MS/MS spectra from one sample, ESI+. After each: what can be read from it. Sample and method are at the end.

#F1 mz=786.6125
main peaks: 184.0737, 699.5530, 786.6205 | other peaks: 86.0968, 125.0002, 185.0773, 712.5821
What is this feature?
Unassigned. Retention time: 6.6 min.

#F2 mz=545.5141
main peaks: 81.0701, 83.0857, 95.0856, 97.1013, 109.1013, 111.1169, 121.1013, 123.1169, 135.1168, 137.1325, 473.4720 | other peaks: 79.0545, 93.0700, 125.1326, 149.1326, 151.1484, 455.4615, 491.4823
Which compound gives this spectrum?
Ion C33H69O5+, likely [M+H]+ of C33H68O5; structure open. Estimated probability 0.98. Retention time: 6.7 min.
Peaks:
  79.0545 C6H7+
  81.0701 C6H9+
  83.0857 C6H11+
  93.0700 C7H9+
  95.0856 C7H11+
  97.1013 C7H13+
  109.1013 C8H13+
  111.1169 C8H15+
  121.1013 C9H13+
  123.1169 C9H15+
  125.1326 C9H17+
  135.1168 C10H15+
  137.1325 C10H17+
  149.1326 C11H17+
  151.1484 C11H19+
  455.4615 C33H59+ (loss of H10O5)
  473.4720 C33H61O+ (loss of H8O4)
  491.4823 C33H63O2+ (loss of 3 H2O)

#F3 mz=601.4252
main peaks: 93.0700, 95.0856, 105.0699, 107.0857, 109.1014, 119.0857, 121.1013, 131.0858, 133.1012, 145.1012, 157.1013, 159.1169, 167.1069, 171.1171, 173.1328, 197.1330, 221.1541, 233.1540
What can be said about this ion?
Composition C40H57O4+; not identified further. Likely class: Prenol lipids. Estimated probability 1.00. Retention time: 6.7 min.
Peaks:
  93.0700 C7H9+
  95.0856 C7H11+
  105.0699 C8H9+
  107.0857 C8H11+
  109.1014 C8H13+
  119.0857 C9H11+
  121.1013 C9H13+
  131.0858 C10H11+
  133.1012 C10H13+
  145.1012 C11H13+
  157.1013 C12H13+
  159.1169 C12H15+
  167.1069 C10H15O2+
  171.1171 C13H15+
  173.1328 C13H17+
  197.1330 C15H17+
  221.1541 C14H21O2+
  233.1540 C15H21O2+

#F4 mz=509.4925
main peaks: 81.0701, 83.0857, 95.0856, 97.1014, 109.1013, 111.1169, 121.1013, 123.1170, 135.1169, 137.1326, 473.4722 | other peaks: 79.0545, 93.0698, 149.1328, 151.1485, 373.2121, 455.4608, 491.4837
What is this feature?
Best ion formula, uncertain: C33H65O3+. Estimated probability 0.61. Retention time: 6.7 min.
Peaks:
  79.0545 C6H7+
  81.0701 C6H9+
  83.0857 C6H11+
  93.0698 C7H9+
  95.0856 C7H11+
  97.1014 C7H13+
  109.1013 C8H13+
  111.1169 C8H15+
  121.1013 C9H13+
  123.1170 C9H15+
  135.1169 C10H15+
  137.1326 C10H17+
  149.1328 C11H17+
  151.1485 C11H19+
  455.4608 C33H59+ (loss of 3 H2O)
  473.4722 C33H61O+ (loss of 2 H2O)
  491.4837 C33H63O2+ (loss of H2O)

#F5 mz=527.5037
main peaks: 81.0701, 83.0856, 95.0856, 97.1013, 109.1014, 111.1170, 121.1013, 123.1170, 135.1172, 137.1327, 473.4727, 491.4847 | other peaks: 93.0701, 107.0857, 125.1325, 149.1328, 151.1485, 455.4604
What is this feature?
Composition C33H67O4+; not identified further. Estimated probability 0.99. Retention time: 6.8 min.
Peaks:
  81.0701 C6H9+
  83.0856 C6H11+
  93.0701 C7H9+
  95.0856 C7H11+
  97.1013 C7H13+
  107.0857 C8H11+
  109.1014 C8H13+
  111.1170 C8H15+
  121.1013 C9H13+
  123.1170 C9H15+
  125.1325 C9H17+
  135.1172 C10H15+
  137.1327 C10H17+
  149.1328 C11H17+
  151.1485 C11H19+
  455.4604 C33H59+ (loss of H8O4)
  473.4727 C33H61O+ (loss of 3 H2O)
  491.4847 C33H63O2+ (loss of 2 H2O)

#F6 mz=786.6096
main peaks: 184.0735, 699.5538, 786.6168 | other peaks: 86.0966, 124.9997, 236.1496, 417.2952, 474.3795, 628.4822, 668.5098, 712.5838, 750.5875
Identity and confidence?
Not annotated. Retention time: 6.8 min.

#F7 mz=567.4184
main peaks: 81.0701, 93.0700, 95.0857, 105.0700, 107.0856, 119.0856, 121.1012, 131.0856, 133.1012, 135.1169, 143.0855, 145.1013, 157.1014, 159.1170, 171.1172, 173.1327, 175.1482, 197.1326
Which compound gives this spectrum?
Composition C40H55O2+; not identified further. Likely class: Prenol lipids. Estimated probability 1.00. Retention time: 6.9 min.
Peaks:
  81.0701 C6H9+
  93.0700 C7H9+
  95.0857 C7H11+
  105.0700 C8H9+
  107.0856 C8H11+
  119.0856 C9H11+
  121.1012 C9H13+
  131.0856 C10H11+
  133.1012 C10H13+
  135.1169 C10H15+
  143.0855 C11H11+
  145.1013 C11H13+
  157.1014 C12H13+
  159.1170 C12H15+
  171.1172 C13H15+
  173.1327 C13H17+
  175.1482 C13H19+
  197.1326 C15H17+

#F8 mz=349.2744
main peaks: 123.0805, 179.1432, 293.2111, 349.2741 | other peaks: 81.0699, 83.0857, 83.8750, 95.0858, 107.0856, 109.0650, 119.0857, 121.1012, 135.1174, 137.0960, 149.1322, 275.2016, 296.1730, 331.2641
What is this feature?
Composition C22H37O3+; not identified further. Estimated probability 0.99. Retention time: 7.1 min.
Peaks:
  81.0699 C6H9+
  83.0857 C6H11+
  95.0858 C7H11+
  107.0856 C8H11+
  109.0650 C7H9O+
  119.0857 C9H11+
  121.1012 C9H13+
  123.0805 C8H11O+
  135.1174 C10H15+
  137.0960 C9H13O+
  149.1322 C11H17+
  179.1432 C12H19O+ (loss of C10H18O2)
  275.2016 C18H27O2+ (loss of C4H10O)
  293.2111 C18H29O3+ (loss of C4H8)
  331.2641 C22H35O2+ (loss of H2O)
  349.2741 C22H37O3+ (precursor)

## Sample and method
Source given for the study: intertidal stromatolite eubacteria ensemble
Mass spectrometer: Q Exactive
Preparation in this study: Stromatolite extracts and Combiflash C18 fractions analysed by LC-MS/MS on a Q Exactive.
Sample: material: stromatolite; setting: intertidal pool; flag: 1
Title: South African Stromatolites 03/18 Scoenmakerskop
